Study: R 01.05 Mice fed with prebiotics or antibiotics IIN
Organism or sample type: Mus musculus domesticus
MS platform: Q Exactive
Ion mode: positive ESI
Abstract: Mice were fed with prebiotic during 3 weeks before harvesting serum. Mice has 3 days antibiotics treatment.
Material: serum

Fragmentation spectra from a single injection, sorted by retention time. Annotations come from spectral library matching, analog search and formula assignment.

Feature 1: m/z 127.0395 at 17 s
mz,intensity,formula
53.040,16,C4H5+ (loss of C2H2O3)
54.073,2,
55.019,18,C3H3O+ (loss of C3H4O2)
55.055,3,C4H7+ (loss of C2O3)
57.034,5,C3H5O+ (loss of C3H2O2)
67.055,2,
71.050,19,C4H7O+ (loss of C2O2)
81.034,13,C5H5O+ (loss of CH2O2)
81.071,12,
85.029,2,C4H5O2+ (loss of C2H2O)
90.026,2,
99.045,7,C5H7O2+ (loss of CO)
99.884,2,
109.029,13,C6H5O2+ (loss of H2O)
109.065,3,
127.039,100,C6H7O3+ (precursor)
ID: Composition C6H7O3+; not identified further.

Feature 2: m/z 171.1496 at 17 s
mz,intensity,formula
55.055,37,C4H7+ (loss of C5H12N2O)
57.034,9,C3H5O+ (loss of C6H14N2)
67.055,10,C5H7+ (loss of C4H12N2O)
69.071,25,C5H9+ (loss of C4H10N2O)
72.045,100,C3H6NO+ (loss of C6H13N)
79.055,10,C6H7+ (loss of C3H12N2O)
81.071,9,C6H9+ (loss of C3H10N2O)
83.086,26,C6H11+ (loss of C3H8N2O)
89.072,84,C3H9N2O+ (loss of C6H10)
93.071,11,C7H9+ (loss of C2H10N2O)
95.086,9,C7H11+ (loss of C2H8N2O)
97.008,11,
107.086,10,C8H11+ (loss of CH8N2O)
107.951,8,
125.961,8,
130.967,10,
148.978,19,
171.149,92,C9H19N2O+ (precursor)
ID: Likely formula C9H18N2O ([M+H]+, ion C9H19N2O+).
Candidates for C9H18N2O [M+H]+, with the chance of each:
3-Cyclohexyl-1,1-dimethylurea, CN(C)C(=O)NC1CCCCC1 0.39
something else 0.61

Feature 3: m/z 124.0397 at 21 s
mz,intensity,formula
68.050,4,C4H6N+ (loss of C2O2)
96.045,15,C5H6NO+ (loss of CO)
96.052,4,
109.014,3,
112.040,29,
124.040,100,C6H6NO2+ (precursor)
ID: Composition C6H6NO2+; not identified further.
Candidates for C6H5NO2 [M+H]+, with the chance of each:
5-hydroxypyridine-2-carbaldehyde, O=Cc1ccc(O)cn1 0.07
3-hydroxypyridine-2-carbaldehyde, O=Cc1ncccc1O 0.04
4-oxo-1H-pyridine-2-carbaldehyde, O=Cc1cc(=O)cc[nH]1 0.04
[1,3]dioxolo[4,5-b]pyridine, c1cnc2c(c1)OCO2 0.04
something else 0.81

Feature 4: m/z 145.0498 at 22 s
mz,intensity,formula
53.039,12,C4H5+ (loss of C2H4O4)
57.035,7,C3H5O+ (loss of C3H4O3)
70.975,4,
71.050,45,C4H7O+ (loss of C2H2O3)
75.027,6,
81.034,14,C5H5O+ (loss of CH2O2 + H2O)
85.029,7,C4H5O2+ (loss of C2H4O2)
93.037,13,
99.045,100,C5H7O2+ (loss of CH2O2)
127.039,25,C6H7O3+ (loss of H2O)
130.169,4,
131.921,5,
145.050,15,C6H9O4+ (precursor)
ID: Composition C6H9O4+; not identified further.

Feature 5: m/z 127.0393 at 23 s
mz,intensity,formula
53.040,15,C4H5+ (loss of C2H2O3)
55.019,19,C3H3O+ (loss of C3H4O2)
55.055,3,C4H7+ (loss of C2O3)
56.050,2,
57.034,5,C3H5O+ (loss of C3H2O2)
57.071,2,
71.050,19,C4H7O+ (loss of C2O2)
79.055,2,
81.034,14,C5H5O+ (loss of CH2O2)
81.071,11,
85.029,3,C4H5O2+ (loss of C2H2O)
99.044,5,C5H7O2+ (loss of CO)
109.029,16,C6H5O2+ (loss of H2O)
127.039,100,C6H7O3+ (precursor)
ID: Composition C6H7O3+; not identified further.

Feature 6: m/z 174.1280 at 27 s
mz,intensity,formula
53.940,6,
57.034,7,
67.055,4,C5H7+ (loss of C7H9N)
85.053,3,
86.061,4,
91.055,3,C7H7+ (loss of C5H9N)
110.105,5,
118.066,11,C8H8N+ (loss of C4H8)
126.956,4,
128.107,4,
132.081,23,C9H10N+ (loss of C3H6)
145.089,6,C10H11N+•
146.082,5,
151.938,8,
158.097,5,C11H12N+ (loss of CH4)
159.104,5,C11H13N+•
174.128,100,C12H16N+ (precursor)
ID: Composition C12H16N+; not identified further.
Candidates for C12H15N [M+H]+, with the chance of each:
2,2,4-Trimethyl-1,2-dihydroquinoline, CC1=CC(C)(C)Nc2ccccc21 0.36
something else 0.64

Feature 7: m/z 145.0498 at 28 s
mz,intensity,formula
53.039,14,C4H5+ (loss of C2H4O4)
57.034,10,C3H5O+ (loss of C3H4O3)
57.071,4,
71.050,43,C4H7O+ (loss of C2H2O3)
75.027,7,
81.034,8,C5H5O+ (loss of CH2O2 + H2O)
85.029,8,C4H5O2+ (loss of C2H4O2)
93.037,19,
96.084,4,
99.045,100,C5H7O2+ (loss of CH2O2)
126.903,4,
127.040,20,C6H7O3+ (loss of H2O)
145.050,18,C6H9O4+ (precursor)
ID: Composition C6H9O4+; not identified further.

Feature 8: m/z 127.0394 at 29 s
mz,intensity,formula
50.022,2,
53.039,14,C4H5+ (loss of C2H2O3)
55.019,21,C3H3O+ (loss of C3H4O2)
55.055,2,C4H7+ (loss of C2O3)
57.034,5,C3H5O+ (loss of C3H2O2)
67.055,5,
71.014,2,C3H3O2+ (loss of C3H4O)
71.050,18,C4H7O+ (loss of C2O2)
79.055,2,
81.034,13,C5H5O+ (loss of CH2O2)
81.071,10,
85.029,4,C4H5O2+ (loss of C2H2O)
99.045,5,C5H7O2+ (loss of CO)
109.029,20,C6H5O2+ (loss of H2O)
109.066,3,
127.039,100,C6H7O3+ (precursor)
ID: Composition C6H7O3+; not identified further. Likely class: Pyrans.

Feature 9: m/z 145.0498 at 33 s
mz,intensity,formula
53.039,13,C4H5+ (loss of C2H4O4)
57.035,6,C3H5O+ (loss of C3H4O3)
71.050,47,C4H7O+ (loss of C2H2O3)
75.027,8,
81.034,14,C5H5O+ (loss of CH2O2 + H2O)
85.029,12,C4H5O2+ (loss of C2H4O2)
93.037,13,
99.045,100,C5H7O2+ (loss of CH2O2)
99.101,4,
127.039,27,C6H7O3+ (loss of H2O)
128.073,5,
145.050,21,C6H9O4+ (precursor)
ID: Composition C6H9O4+; not identified further.

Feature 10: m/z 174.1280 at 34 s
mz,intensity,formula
53.940,7,
55.055,3,C4H7+ (loss of C8H9N)
57.034,4,
57.071,6,C4H9+ (loss of C8H7N)
86.061,4,
92.901,5,
110.105,5,
118.066,12,C8H8N+ (loss of C4H8)
128.020,4,
128.108,4,
132.081,21,C9H10N+ (loss of C3H6)
133.008,6,
144.081,6,C10H10N+ (loss of C2H6)
145.088,5,C10H11N+•
146.082,6,
151.938,3,
159.105,6,C11H13N+•
174.128,100,C12H16N+ (precursor)
ID: Composition C12H16N+; not identified further.
Candidates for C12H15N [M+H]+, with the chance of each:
2,2,4-Trimethyl-1,2-dihydroquinoline, CC1=CC(C)(C)Nc2ccccc21 0.36
something else 0.64

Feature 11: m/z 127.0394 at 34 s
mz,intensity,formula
53.039,14,C4H5+ (loss of C2H2O3)
55.019,17,C3H3O+ (loss of C3H4O2)
55.055,2,C4H7+ (loss of C2O3)
57.034,6,C3H5O+ (loss of C3H2O2)
67.055,2,
69.034,3,C4H5O+ (loss of C2H2O2)
71.050,17,C4H7O+ (loss of C2O2)
79.055,3,
81.034,12,C5H5O+ (loss of CH2O2)
81.045,2,
81.071,11,
85.029,3,C4H5O2+ (loss of C2H2O)
85.077,2,
99.044,6,C5H7O2+ (loss of CO)
109.029,13,C6H5O2+ (loss of H2O)
127.039,100,C6H7O3+ (precursor)
ID: Composition C6H7O3+; not identified further.

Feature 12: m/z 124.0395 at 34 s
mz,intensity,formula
68.050,4,C4H6N+ (loss of C2O2)
96.045,14,C5H6NO+ (loss of CO)
112.040,24,
124.040,100,C6H6NO2+ (precursor)
ID: Composition C6H6NO2+; not identified further.
Candidates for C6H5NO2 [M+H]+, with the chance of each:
5-hydroxypyridine-2-carbaldehyde, O=Cc1ccc(O)cn1 0.07
3-hydroxypyridine-2-carbaldehyde, O=Cc1ncccc1O 0.04
4-oxo-1H-pyridine-2-carbaldehyde, O=Cc1cc(=O)cc[nH]1 0.04
[1,3]dioxolo[4,5-b]pyridine, c1cnc2c(c1)OCO2 0.04
something else 0.81

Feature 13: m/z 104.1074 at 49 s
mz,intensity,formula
58.066,15,C3H8N+ dimethyliminium
60.082,29,C3H10N+ protonated trimethylamine
60.958,1,
104.107,100,C5H14NO+ (precursor)
ID: C5H14NO, seen as [M]+; assigned to Choline, C[N+](C)(C)CCO. Likely class: Organonitrogen compounds.
Candidates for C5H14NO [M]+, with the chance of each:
Choline, C[N+](C)(C)CCO 0.92
something else 0.08

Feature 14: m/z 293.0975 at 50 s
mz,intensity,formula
56.050,11,C3H6N+
60.045,8,C2H6NO+
74.061,18,C3H8NO+
86.061,22,C4H8NO+
88.040,12,C3H6NO2+
102.055,9,C4H8NO2+ (loss of C6H9NO6)
104.071,2,C4H10NO2+ (loss of C6H7NO6)
114.055,15,C5H8NO2+ (loss of C5H9NO6)
132.066,83,C5H10NO3+ (loss of C5H7NO5)
160.060,100,C6H10NO4+ (piece *CCN(CC(=O)O)CC(=O)O)
247.092,3,
293.097,37,C10H17N2O8+ (precursor)
ID: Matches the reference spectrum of EDTA. Formula C10H16N2O8, ion [M+H]+, structure O=C(O)CN(CCN(CC(=O)O)CC(=O)O)CC(=O)O.

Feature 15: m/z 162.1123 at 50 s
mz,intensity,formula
60.082,47,C3H10N+ (loss of C4H6O3)
68.027,1,
85.029,14,C4H5O2+ (loss of C3H11NO)
102.092,9,C5H12NO+ (loss of C2H4O2)
103.039,35,C4H7O3+ (loss of C3H9N)
117.998,1,
162.112,100,C7H16NO3+ (precursor)
ID: Composition C7H16NO3+; not identified further. Likely class: Organonitrogen compounds.

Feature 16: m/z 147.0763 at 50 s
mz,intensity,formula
56.050,4,C3H6N+ (loss of C2H5NO3)
61.885,3,
84.045,100,C4H6NO+ (loss of CH5NO2)
84.081,10,
101.071,5,C4H9N2O+ (loss of CH2O2)
102.055,4,C4H8NO2+ (loss of CH3NO)
106.937,4,
107.854,4,
130.050,55,C5H8NO3+ (loss of NH3)
ID: Level 2: Glutamine | C5H10N2O3 | [M+H]+ | N=C(O)CCC(N)C(=O)O

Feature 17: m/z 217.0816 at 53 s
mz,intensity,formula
54.059,2,
56.050,67,C3H6N+ (loss of C5H7NO5)
58.066,23,C3H8N+ (loss of C5H5NO5)
70.066,6,C4H8N+ (loss of C4H5NO5)
72.081,2,
74.061,4,
90.055,2,
99.092,2,
100.039,2,
102.055,100,C4H8NO2+ (loss of C4H5NO3)
114.055,1,
130.074,1,
143.081,20,C6H11N2O2+ (loss of C2H2O3)
145.097,4,C6H13N2O2+ (loss of C2O3)
171.076,7,C7H11N2O3+ (loss of CH2O2)
189.087,60,C7H13N2O4+ (loss of CO)
199.070,3,
217.082,16,C8H13N2O5+ (precursor)
ID: Likely formula C8H12N2O5 ([M+H]+, ion C8H13N2O5+).
Candidates, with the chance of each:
2-[4-(carboxymethyl)-3-oxopiperazin-1-yl]acetic acid, O=C(O)CN1CCN(CC(=O)O)C(=O)C1 as [M+H]+ 0.29
Ethylenediaminetriacetic acid, O=C(O)CNCCN(CC(=O)O)CC(=O)O as [M+H-H2O]+ 0.18
something else 0.53

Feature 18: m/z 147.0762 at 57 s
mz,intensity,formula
56.050,7,C3H6N+ (loss of C2H5NO3)
58.066,4,
72.045,5,
72.082,9,
84.045,100,C4H6NO+ (loss of CH5NO2)
84.081,35,
101.071,4,C4H9N2O+ (loss of CH2O2)
114.974,3,
130.050,59,C5H8NO3+ (loss of NH3)
130.087,7,
147.076,5,C5H11N2O3+ (precursor)
ID: Level 2: Glutamine | C5H10N2O3 | [M+H]+ | N=C(O)CCC(N)C(=O)O

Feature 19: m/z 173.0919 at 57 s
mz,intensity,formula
56.050,19,C3H6N+ (loss of C4H7NO3)
58.066,81,C3H8N+ (loss of C4H5NO3)
67.055,16,C5H7+ (loss of C2H6N2O3)
70.066,100,C4H8N+ (loss of C3H5NO3)
71.050,3,
81.070,6,C6H9+ (loss of CH4N2O3)
85.065,4,C5H9O+ (loss of C2H4N2O2)
95.086,2,
99.092,6,C5H11N2+ (loss of C2H2O3)
101.108,4,C5H13N2+ (loss of C2O3)
102.055,36,C4H8NO2+ (loss of C3H5NO)
109.065,3,
109.101,15,
114.055,2,
127.087,5,C6H11N2O+ (loss of CH2O2)
137.059,3,
145.097,66,C6H13N2O2+ (loss of CO)
173.092,23,C7H13N2O3+ (precursor)
ID: Likely formula C7H12N2O3 ([M+H]+, ion C7H13N2O3+).
Candidates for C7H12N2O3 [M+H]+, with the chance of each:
2-(4-methyl-3-oxopiperazin-1-yl)acetic acid, CN1CCN(CC(=O)O)CC1=O 0.09
2-(4-methyl-2-oxopiperazin-1-yl)acetic acid, CN1CCN(CC(=O)O)C(=O)C1 0.07
1,4-dimethyl-5-oxopiperazine-2-carboxylic acid, CN1CC(C(=O)O)N(C)CC1=O 0.07
something else 0.77

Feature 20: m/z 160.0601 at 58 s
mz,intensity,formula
56.050,32,C3H6N+ (loss of C3H4O4)
58.030,2,
58.066,1,
60.045,24,C2H6NO+ (loss of C4H4O3)
68.950,1,
74.061,31,C3H8NO+ (loss of C3H2O3)
86.061,58,C4H8NO+ (loss of C2H2O3)
88.040,29,C3H6NO2+ (loss of C3H4O2)
101.048,2,
102.055,12,C4H8NO2+ (loss of C2H2O2)
104.071,3,
114.055,35,C5H8NO2+ (loss of CH2O2)
132.066,100,C5H10NO3+ (loss of CO)
160.060,21,C6H10NO4+ (precursor)
ID: Composition C6H10NO4+; not identified further. Possibly formed in the source.
